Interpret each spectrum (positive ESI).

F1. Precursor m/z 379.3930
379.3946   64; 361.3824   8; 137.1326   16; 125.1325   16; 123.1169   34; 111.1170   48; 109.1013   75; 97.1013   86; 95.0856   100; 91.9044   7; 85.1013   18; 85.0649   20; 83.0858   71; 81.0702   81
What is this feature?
The ion is C26H51O+. Eluted at 6.1 min.
Peaks:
379.3946 C26H51O+ (precursor)
361.3824 C26H49+
137.1326 C10H17+
125.1325 C9H17+
123.1169 C9H15+
111.1170 C8H15+
109.1013 C8H13+
97.1013 C7H13+
95.0856 C7H11+
85.1013 C6H13+
85.0649 C5H9O+
83.0858 C6H11+
81.0702 C6H9+

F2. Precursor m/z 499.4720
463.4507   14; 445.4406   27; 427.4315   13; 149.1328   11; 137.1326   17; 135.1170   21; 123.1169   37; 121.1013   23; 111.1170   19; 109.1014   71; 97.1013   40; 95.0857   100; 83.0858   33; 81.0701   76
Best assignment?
The ion is C31H63O4+. Eluted at 5.8 min.
Peaks:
463.4507 C31H59O2+
445.4406 C31H57O+
427.4315 C31H55+
149.1328 C11H17+
137.1326 C10H17+
135.1170 C10H15+
123.1169 C9H15+
121.1013 C9H13+
111.1170 C8H15+
109.1014 C8H13+
97.1013 C7H13+
95.0857 C7H11+
83.0858 C6H11+
81.0701 C6H9+

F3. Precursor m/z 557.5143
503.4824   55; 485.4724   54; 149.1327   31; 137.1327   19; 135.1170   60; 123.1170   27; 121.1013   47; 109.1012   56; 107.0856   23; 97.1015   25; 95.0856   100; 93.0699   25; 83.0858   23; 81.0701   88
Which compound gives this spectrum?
Likely formula C34H68O5 ([M+H]+, ion C34H69O5+). Eluted at 6.0 min.
Peaks:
503.4824 C34H63O2+
485.4724 C34H61O+
149.1327 C11H17+
137.1327 C10H17+
135.1170 C10H15+
123.1170 C9H15+
121.1013 C9H13+
109.1012 C8H13+
107.0856 C8H11+
97.1015 C7H13+
95.0856 C7H11+
93.0699 C7H9+
83.0858 C6H11+
81.0701 C6H9+
Ranked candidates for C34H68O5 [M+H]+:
27% 2-[2,2,3,3-tetrakis(2-hydroxyethyl)cyclotetracosyl]ethanol, OCCC1CCCCCCCCCCCCCCCCCCCCCC(CCO)(CCO)C1(CCO)CCO
7% cyclotetratriacontane-1,1,2,2,3-pentol, OC1CCCCCCCCCCCCCCCCCCCCCCCCCCCCCCCC(O)(O)C1(O)O
6% [2,2,3,3-tetrakis(hydroxymethyl)cyclononacosyl]methanol, OCC1CCCCCCCCCCCCCCCCCCCCCCCCCCC(CO)(CO)C1(CO)CO
60% something else

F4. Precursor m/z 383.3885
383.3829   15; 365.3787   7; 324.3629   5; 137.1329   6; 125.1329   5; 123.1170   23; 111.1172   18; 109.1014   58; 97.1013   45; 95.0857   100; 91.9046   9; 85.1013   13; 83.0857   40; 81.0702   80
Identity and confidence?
The ion is C25H51O2+. Eluted at 8.6 min.
Peaks:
365.3787 C25H49O+
137.1329 C10H17+
125.1329 C9H17+
123.1170 C9H15+
111.1172 C8H15+
109.1014 C8H13+
97.1013 C7H13+
95.0857 C7H11+
85.1013 C6H13+
83.0857 C6H11+
81.0702 C6H9+

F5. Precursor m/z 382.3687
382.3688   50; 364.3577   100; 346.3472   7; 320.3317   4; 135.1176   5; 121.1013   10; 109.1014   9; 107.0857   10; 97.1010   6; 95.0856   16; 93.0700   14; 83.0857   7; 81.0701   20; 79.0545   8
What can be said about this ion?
Likely formula C24H47NO2 ([M+H]+, ion C24H48NO2+). Class: Fatty Acyls. Eluted at 6.7 min.
Peaks:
382.3688 C24H48NO2+ (precursor)
364.3577 C24H46NO+
346.3472 C24H44N+
320.3317 C22H42N+
135.1176 C10H15+
121.1013 C9H13+
109.1014 C8H13+
107.0857 C8H11+
97.1010 C7H13+
95.0856 C7H11+
93.0700 C7H9+
83.0857 C6H11+
81.0701 C6H9+
79.0545 C6H7+

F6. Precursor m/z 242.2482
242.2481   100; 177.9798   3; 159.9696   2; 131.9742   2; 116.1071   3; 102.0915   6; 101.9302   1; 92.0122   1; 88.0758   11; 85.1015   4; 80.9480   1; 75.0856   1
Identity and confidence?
Likely formula C15H31NO ([M+H]+, ion C15H32NO+). Eluted at 6.0 min.
Peaks:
242.2481 C15H32NO+ (precursor)
116.1071 C6H14NO+
102.0915 C5H12NO+
88.0758 C4H10NO+
85.1015 C6H13+
Ranked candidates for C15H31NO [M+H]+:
27% Pentadecanamide, CCCCCCCCCCCCCCC(N)=O
73% something else

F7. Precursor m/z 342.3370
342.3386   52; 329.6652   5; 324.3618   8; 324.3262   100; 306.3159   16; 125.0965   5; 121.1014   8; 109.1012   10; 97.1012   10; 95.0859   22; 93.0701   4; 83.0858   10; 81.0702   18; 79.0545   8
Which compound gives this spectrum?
Likely formula C21H43NO2 ([M+H]+, ion C21H44NO2+). Eluted at 5.9 min.
Peaks:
342.3386 C21H44NO2+ (precursor)
324.3262 C21H42NO+
306.3159 C21H40N+
125.0965 C8H13O+
121.1014 C9H13+
109.1012 C8H13+
97.1012 C7H13+
95.0859 C7H11+
93.0701 C7H9+
83.0858 C6H11+
81.0702 C6H9+
79.0545 C6H7+

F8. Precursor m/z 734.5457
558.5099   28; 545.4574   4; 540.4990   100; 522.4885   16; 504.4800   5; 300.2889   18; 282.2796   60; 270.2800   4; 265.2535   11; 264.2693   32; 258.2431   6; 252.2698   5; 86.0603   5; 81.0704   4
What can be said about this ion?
Likely formula C39H75NO11 ([M+H]+, ion C39H76NO11+). Eluted at 8.7 min.
Peaks:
558.5099 C33H68NO5+
540.4990 C33H66NO4+
522.4885 C33H64NO3+
504.4800 C33H62NO2+
300.2889 C18H38NO2+
282.2796 C18H36NO+
265.2535 C18H33O+
264.2693 C18H34N+
258.2431 C15H32NO2+
252.2698 C17H34N+
86.0603 C4H8NO+
Ranked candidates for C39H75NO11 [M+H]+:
19% CCCCCCCCCCCCCCC(O)C(O)C(COC1OC(C(=O)O)C(O)C(O)C1O)NC(=O)C(O)CCCCCCCCCCCCC (in silico)
81% something else

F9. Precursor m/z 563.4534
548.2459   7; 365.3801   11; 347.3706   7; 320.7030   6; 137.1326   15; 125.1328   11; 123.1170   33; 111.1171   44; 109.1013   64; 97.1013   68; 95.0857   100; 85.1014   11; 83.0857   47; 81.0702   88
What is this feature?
Likely formula C31H62O8 ([M+H]+, ion C31H63O8+). Eluted at 7.9 min.
Peaks:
137.1326 C10H17+
125.1328 C9H17+
123.1170 C9H15+
111.1171 C8H15+
109.1013 C8H13+
97.1013 C7H13+
95.0857 C7H11+
85.1014 C6H13+
83.0857 C6H11+
81.0702 C6H9+
Ranked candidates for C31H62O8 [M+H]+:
12% CC(O)CCCCCCCCCCCCCCCCCCCCC(O)CCOC1OC(CO)C(O)C(O)C1O (in silico)
88% something else

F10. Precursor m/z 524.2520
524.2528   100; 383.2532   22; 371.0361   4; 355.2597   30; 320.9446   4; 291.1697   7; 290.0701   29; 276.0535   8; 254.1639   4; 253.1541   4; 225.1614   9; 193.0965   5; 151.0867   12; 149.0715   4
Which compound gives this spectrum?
Unknown. Eluted at 6.5 min.

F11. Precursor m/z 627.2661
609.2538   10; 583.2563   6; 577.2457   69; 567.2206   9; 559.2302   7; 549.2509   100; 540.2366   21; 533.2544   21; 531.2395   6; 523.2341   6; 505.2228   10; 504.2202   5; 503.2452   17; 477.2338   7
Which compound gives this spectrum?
Level 4: C33H32F2N8O3 | [M+H]+. Eluted at 6.0 min.
Peaks:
609.2538 C33H31F2N8O2+
583.2563 C31H32FN8O3+
577.2457 C32H30FN8O2+
549.2509 C31H30FN8O+
540.2366 C32H28N8O+•

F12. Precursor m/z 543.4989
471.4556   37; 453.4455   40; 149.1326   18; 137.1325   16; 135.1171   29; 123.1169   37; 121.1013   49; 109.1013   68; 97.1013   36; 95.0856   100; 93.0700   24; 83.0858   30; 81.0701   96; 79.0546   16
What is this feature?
Likely formula C33H66O5 ([M+H]+, ion C33H67O5+). Eluted at 6.5 min.
Peaks:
471.4556 C33H59O+
453.4455 C33H57+
149.1326 C11H17+
137.1325 C10H17+
135.1171 C10H15+
123.1169 C9H15+
121.1013 C9H13+
109.1013 C8H13+
97.1013 C7H13+
95.0856 C7H11+
93.0700 C7H9+
83.0858 C6H11+
81.0701 C6H9+
79.0546 C6H7+
Ranked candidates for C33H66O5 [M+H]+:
13% 2-[2,2,3,3-tetrakis(2-hydroxyethyl)cyclotricosyl]ethanol, OCCC1CCCCCCCCCCCCCCCCCCCCC(CCO)(CCO)C1(CCO)CCO
10% cyclotritriacontane-1,1,2,2,3-pentol, OC1CCCCCCCCCCCCCCCCCCCCCCCCCCCCCCC(O)(O)C1(O)O
7% [2,2,3,3-tetrakis(hydroxymethyl)cyclooctacosyl]methanol, OCC1CCCCCCCCCCCCCCCCCCCCCCCCCC(CO)(CO)C1(CO)CO
70% something else

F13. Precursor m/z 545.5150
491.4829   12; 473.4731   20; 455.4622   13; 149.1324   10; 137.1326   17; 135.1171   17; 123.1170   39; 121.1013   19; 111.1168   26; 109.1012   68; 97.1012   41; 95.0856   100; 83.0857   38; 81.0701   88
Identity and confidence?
Likely formula C33H68O5 ([M+H]+, ion C33H69O5+). Eluted at 6.7 min.
Peaks:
491.4829 C33H63O2+
473.4731 C33H61O+
455.4622 C33H59+
149.1324 C11H17+
137.1326 C10H17+
135.1171 C10H15+
123.1170 C9H15+
121.1013 C9H13+
111.1168 C8H15+
109.1012 C8H13+
97.1012 C7H13+
95.0856 C7H11+
83.0857 C6H11+
81.0701 C6H9+

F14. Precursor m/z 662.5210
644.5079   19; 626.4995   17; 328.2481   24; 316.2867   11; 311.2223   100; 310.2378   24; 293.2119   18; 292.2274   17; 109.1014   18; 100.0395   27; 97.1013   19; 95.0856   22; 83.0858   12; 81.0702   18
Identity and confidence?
Likely formula C36H71NO9 ([M+H]+, ion C36H72NO9+). Eluted at 8.2 min.
Peaks:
644.5079 C36H70NO8+
626.4995 C36H68NO7+
328.2481 C18H34NO4+
311.2223 C18H31O4+
310.2378 C18H32NO3+
293.2119 C18H29O3+
292.2274 C18H30NO2+
109.1014 C8H13+
100.0395 C4H6NO2+
97.1013 C7H13+
95.0856 C7H11+
83.0858 C6H11+
81.0702 C6H9+

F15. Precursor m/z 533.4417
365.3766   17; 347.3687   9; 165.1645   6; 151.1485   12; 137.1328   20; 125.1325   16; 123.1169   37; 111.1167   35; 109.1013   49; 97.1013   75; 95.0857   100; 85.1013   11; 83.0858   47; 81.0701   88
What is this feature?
Likely formula C30H60O7 ([M+H]+, ion C30H61O7+). Class: Fatty Acyls. Eluted at 8.6 min.
Peaks:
365.3766 C25H49O+
165.1645 C12H21+
151.1485 C11H19+
137.1328 C10H17+
125.1325 C9H17+
123.1169 C9H15+
111.1167 C8H15+
109.1013 C8H13+
97.1013 C7H13+
95.0857 C7H11+
85.1013 C6H13+
83.0858 C6H11+
81.0701 C6H9+

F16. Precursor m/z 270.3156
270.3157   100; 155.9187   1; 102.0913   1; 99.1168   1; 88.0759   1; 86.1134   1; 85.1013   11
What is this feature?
The ion is C18H40N+. Class: Organonitrogen compounds. Eluted at 7.0 min.
Peaks:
270.3157 C18H40N+ (precursor)
99.1168 C7H15+
85.1013 C6H13+

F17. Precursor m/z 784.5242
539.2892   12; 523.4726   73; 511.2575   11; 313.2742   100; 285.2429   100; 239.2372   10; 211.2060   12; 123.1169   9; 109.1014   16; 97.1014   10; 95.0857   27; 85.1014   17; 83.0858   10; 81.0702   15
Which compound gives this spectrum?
Level 3: SQDG 14:0_16:0 | C39H74O12S | [M+NH4]+. Branching and the place of the chain on the backbone are not determined. Eluted at 8.7 min.
Peaks:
539.2892 C25H47O10S+
523.4726 C33H63O4+
511.2575 C23H43O10S+
313.2742 C19H37O3+
285.2429 C17H33O3+
239.2372 C16H31O+
211.2060 C14H27O+
123.1169 C9H15+
109.1014 C8H13+
97.1014 C7H13+
95.0857 C7H11+
85.1014 C6H13+
83.0858 C6H11+
81.0702 C6H9+

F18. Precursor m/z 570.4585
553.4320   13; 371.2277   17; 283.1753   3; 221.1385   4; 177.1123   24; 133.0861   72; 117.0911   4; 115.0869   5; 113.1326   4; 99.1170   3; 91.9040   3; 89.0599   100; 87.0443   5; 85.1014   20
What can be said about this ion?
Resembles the [M+NH4]+ spectrum of Polidocanol (CCCCCCCCCCCCOCCOCCOCCOCCOCCOCCOCCOCCOCCO, m/z 600.4681); the precursor differs by -CH2O. (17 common, 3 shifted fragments) That gives C29H60O9 ([M+NH4]+). The link is tentative. Eluted at 5.9 min.
Peaks:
553.4320 C29H61O9+
371.2277 C16H35O9+
283.1753 C12H27O7+
221.1385 C10H21O5+
177.1123 C8H17O4+
133.0861 C6H13O3+
117.0911 C6H13O2+
113.1326 C8H17+
99.1170 C7H15+
89.0599 C4H9O2+
87.0443 C4H7O2+
85.1014 C6H13+

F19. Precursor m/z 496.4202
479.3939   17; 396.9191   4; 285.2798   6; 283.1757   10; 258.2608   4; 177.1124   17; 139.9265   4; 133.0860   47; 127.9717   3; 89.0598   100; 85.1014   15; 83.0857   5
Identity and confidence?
Likely formula C26H54O7 ([M+NH4]+, ion C26H58NO7+). Class: Organooxygen compounds. Eluted at 6.9 min.
Peaks:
479.3939 C26H55O7+
283.1757 C12H27O7+
85.1014 C6H13+
83.0857 C6H11+
Ranked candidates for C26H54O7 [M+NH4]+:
57% 3,6,9,12,15,18-Hexaoxadotriacontan-1-ol, CCCCCCCCCCCCCCOCCOCCOCCOCCOCCOCCO
43% something else

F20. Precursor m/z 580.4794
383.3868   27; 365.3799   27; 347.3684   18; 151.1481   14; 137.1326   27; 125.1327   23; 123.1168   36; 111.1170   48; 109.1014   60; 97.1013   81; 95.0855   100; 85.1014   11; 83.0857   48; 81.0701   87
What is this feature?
Likely formula C31H62O8 ([M+NH4]+, ion C31H66NO8+). Eluted at 7.9 min.
Peaks:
151.1481 C11H19+
137.1326 C10H17+
125.1327 C9H17+
123.1168 C9H15+
111.1170 C8H15+
109.1014 C8H13+
97.1013 C7H13+
95.0855 C7H11+
85.1014 C6H13+
83.0857 C6H11+
81.0701 C6H9+
Ranked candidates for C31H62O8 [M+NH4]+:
12% CC(O)CCCCCCCCCCCCCCCCCCCCC(O)CCOC1OC(CO)C(O)C(O)C1O (in silico)
88% something else

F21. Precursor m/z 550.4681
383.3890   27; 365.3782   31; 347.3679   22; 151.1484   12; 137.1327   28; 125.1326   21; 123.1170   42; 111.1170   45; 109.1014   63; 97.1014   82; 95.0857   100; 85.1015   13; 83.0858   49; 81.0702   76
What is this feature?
Likely formula C30H60O7 ([M+NH4]+, ion C30H64NO7+). Class: Fatty Acyls. Eluted at 8.6 min.
Peaks:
383.3890 C25H51O2+
151.1484 C11H19+
137.1327 C10H17+
125.1326 C9H17+
123.1170 C9H15+
111.1170 C8H15+
109.1014 C8H13+
97.1014 C7H13+
95.0857 C7H11+
85.1015 C6H13+
83.0858 C6H11+
81.0702 C6H9+

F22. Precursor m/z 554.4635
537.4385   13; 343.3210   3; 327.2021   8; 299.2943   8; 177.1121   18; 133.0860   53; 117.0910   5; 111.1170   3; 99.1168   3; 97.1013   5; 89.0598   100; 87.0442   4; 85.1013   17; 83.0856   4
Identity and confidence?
Level 3: related to the [M+NH4]+ ion of Polidocanol, CCCCCCCCCCCCOCCOCCOCCOCCOCCOCCOCCOCCOCCO, with -CH2O2 (-46.0055 Da). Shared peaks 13, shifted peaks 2. So [M+NH4]+ of C29H60O8. The formula is firmer than the structure. Eluted at 7.4 min.
Peaks:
537.4385 C29H61O8+
327.2021 C14H31O8+
117.0910 C6H13O2+
111.1170 C8H15+
99.1168 C7H15+
97.1013 C7H13+
87.0442 C4H7O2+
85.1013 C6H13+
83.0856 C6H11+

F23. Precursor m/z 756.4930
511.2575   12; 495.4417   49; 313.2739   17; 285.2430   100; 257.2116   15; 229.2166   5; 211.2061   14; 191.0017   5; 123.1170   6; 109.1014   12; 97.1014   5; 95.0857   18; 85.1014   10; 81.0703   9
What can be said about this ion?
Fragments are those of a sulfoquinovosyldiacylglycerol. Mass fits SQDG 14:0_14:0, C37H70O12S, as [M+NH4]+. Eluted at 8.4 min.
Peaks:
511.2575 C23H43O10S+
495.4417 C31H59O4+
313.2739 C19H37O3+
285.2430 C17H33O3+
257.2116 C15H29O3+
229.2166 C14H29O2+
211.2061 C14H27O+
191.0017 C6H7O5S+
123.1170 C9H15+
109.1014 C8H13+
97.1014 C7H13+
95.0857 C7H11+
85.1014 C6H13+
81.0703 C6H9+

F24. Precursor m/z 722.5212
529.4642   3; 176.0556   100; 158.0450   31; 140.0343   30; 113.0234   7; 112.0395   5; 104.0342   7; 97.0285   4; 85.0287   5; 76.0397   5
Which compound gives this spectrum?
The ion is C41H72NO9+. Class: Prenol lipids. Eluted at 7.6 min.
Peaks:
176.0556 C6H10NO5+
158.0450 C6H8NO4+
140.0343 C6H6NO3+
113.0234 C5H5O3+
112.0395 C5H6NO2+
104.0342 C3H6NO3+
85.0287 C4H5O2+
76.0397 C2H6NO2+

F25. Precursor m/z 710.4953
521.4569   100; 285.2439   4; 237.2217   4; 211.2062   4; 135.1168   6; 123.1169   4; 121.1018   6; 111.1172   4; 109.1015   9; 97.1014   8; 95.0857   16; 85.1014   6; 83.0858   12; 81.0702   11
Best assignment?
Lipid: PG 30:1 (C36H69O10P, [M+NH4]+). Eluted at 8.8 min.
Peaks:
521.4569 C33H61O4+
285.2439 C17H33O3+
237.2217 C16H29O+
211.2062 C14H27O+
135.1168 C10H15+
123.1169 C9H15+
121.1018 C9H13+
109.1015 C8H13+
97.1014 C7H13+
95.0857 C7H11+
85.1014 C6H13+
83.0858 C6H11+
81.0702 C6H9+

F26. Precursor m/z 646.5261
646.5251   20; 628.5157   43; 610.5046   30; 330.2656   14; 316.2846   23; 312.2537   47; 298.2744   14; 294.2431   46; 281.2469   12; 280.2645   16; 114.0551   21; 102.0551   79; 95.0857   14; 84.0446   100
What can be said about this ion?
Likely formula C36H71NO8 ([M+H]+, ion C36H72NO8+). Eluted at 8.6 min.
Peaks:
646.5251 C36H72NO8+ (precursor)
628.5157 C36H70NO7+
610.5046 C36H68NO6+
330.2656 C18H36NO4+
316.2846 C18H38NO3+
312.2537 C18H34NO3+
298.2744 C18H36NO2+
294.2431 C18H32NO2+
281.2469 C18H33O2+
280.2645 C18H34NO+
114.0551 C5H8NO2+
102.0551 C4H8NO2+
95.0857 C7H11+
84.0446 C4H6NO+

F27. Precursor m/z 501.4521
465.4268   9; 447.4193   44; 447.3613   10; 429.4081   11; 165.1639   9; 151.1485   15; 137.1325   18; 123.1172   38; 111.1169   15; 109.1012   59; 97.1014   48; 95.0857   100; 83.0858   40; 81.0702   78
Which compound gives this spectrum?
Likely formula C30H60O5 ([M+H]+, ion C30H61O5+). Eluted at 6.4 min.
Peaks:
447.4193 C30H55O2+
429.4081 C30H53O+
165.1639 C12H21+
151.1485 C11H19+
137.1325 C10H17+
123.1172 C9H15+
111.1169 C8H15+
109.1012 C8H13+
97.1014 C7H13+
95.0857 C7H11+
83.0858 C6H11+
81.0702 C6H9+
Ranked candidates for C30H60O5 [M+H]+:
6% 15,28,30-trihydroxytriacontanoic acid, O=C(O)CCCCCCCCCCCCCC(O)CCCCCCCCCCCCC(O)CCO
4% 2-[2,2,3,3-tetrakis(2-hydroxyethyl)cycloicosyl]ethanol, OCCC1CCCCCCCCCCCCCCCCCC(CCO)(CCO)C1(CCO)CCO
90% something else

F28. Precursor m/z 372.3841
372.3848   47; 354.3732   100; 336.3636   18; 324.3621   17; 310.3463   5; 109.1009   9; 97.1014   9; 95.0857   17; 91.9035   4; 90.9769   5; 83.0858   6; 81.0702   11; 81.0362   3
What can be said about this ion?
Likely formula C23H49NO2 ([M+H]+, ion C23H50NO2+). Eluted at 8.0 min.
Peaks:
372.3848 C23H50NO2+ (precursor)
354.3732 C23H48NO+
336.3636 C23H46N+
324.3621 C22H46N+
310.3463 C21H44N+
109.1009 C8H13+
97.1014 C7H13+
95.0857 C7H11+
83.0858 C6H11+
81.0702 C6H9+

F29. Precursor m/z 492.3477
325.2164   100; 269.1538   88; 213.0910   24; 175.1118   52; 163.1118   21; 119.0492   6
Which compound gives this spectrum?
The ion is C32H46NO3+. Eluted at 7.6 min.
Peaks:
325.2164 C22H29O2+
269.1538 C18H21O2+
213.0910 C14H13O2+
175.1118 C12H15O+
163.1118 C11H15O+
119.0492 C8H7O+

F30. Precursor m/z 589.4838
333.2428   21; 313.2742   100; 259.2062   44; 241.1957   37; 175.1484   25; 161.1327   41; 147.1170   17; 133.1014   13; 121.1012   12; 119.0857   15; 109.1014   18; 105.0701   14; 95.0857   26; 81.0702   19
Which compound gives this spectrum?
The ion is C37H65O5+. Eluted at 8.4 min.
Peaks:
333.2428 C21H33O3+
313.2742 C19H37O3+
259.2062 C18H27O+
241.1957 C18H25+
175.1484 C13H19+
161.1327 C12H17+
147.1170 C11H15+
133.1014 C10H13+
121.1012 C9H13+
119.0857 C9H11+
109.1014 C8H13+
105.0701 C8H9+
95.0857 C7H11+
81.0702 C6H9+

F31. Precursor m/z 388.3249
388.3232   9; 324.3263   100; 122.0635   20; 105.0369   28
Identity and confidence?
Ion C22H46NO2S+; neutral C22H45NO2S, RDBE 1; structure open. Eluted at 6.8 min.
Peaks:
388.3232 C22H46NO2S+ (precursor)
324.3263 C21H42NO+
122.0635 C4H12NOS+
105.0369 C4H9OS+

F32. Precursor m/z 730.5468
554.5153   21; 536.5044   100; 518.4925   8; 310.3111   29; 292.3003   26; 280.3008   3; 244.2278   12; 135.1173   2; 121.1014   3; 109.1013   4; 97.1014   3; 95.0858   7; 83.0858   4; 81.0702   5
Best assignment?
Likely formula C40H75NO10 ([M+H]+, ion C40H76NO10+). Class: Sphingolipids. Eluted at 8.9 min.
Peaks:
554.5153 C34H68NO4+
536.5044 C34H66NO3+
518.4925 C34H64NO2+
310.3111 C20H40NO+
292.3003 C20H38N+
244.2278 C14H30NO2+
95.0858 C7H11+
83.0858 C6H11+
81.0702 C6H9+
Ranked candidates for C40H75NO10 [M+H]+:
45% CCCCCCC=CCCCCCCCCCC(O)C(COC1OC(C(=O)O)C(O)C(O)C1O)NC(=O)C(O)CCCCCCCCCCCC
55% something else

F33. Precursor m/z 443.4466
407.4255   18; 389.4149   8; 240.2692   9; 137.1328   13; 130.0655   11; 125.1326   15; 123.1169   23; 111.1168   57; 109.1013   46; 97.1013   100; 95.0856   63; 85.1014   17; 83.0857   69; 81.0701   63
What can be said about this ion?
Likely formula C28H58O3 ([M+H]+, ion C28H59O3+). Eluted at 7.1 min.
Peaks:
407.4255 C28H55O+
389.4149 C28H53+
137.1328 C10H17+
125.1326 C9H17+
123.1169 C9H15+
111.1168 C8H15+
109.1013 C8H13+
97.1013 C7H13+
95.0856 C7H11+
85.1014 C6H13+
83.0857 C6H11+
81.0701 C6H9+
Ranked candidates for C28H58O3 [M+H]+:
17% octacosane-1,10,28-triol, OCCCCCCCCCCCCCCCCCCC(O)CCCCCCCCCO
6% octacosane-1,3,27-triol, CC(O)CCCCCCCCCCCCCCCCCCCCCCCC(O)CCO
77% something else

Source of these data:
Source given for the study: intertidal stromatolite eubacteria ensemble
Instrument: Q Exactive
Preparation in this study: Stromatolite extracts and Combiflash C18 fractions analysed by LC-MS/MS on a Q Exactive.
This injection: setting: intertidal pool
Data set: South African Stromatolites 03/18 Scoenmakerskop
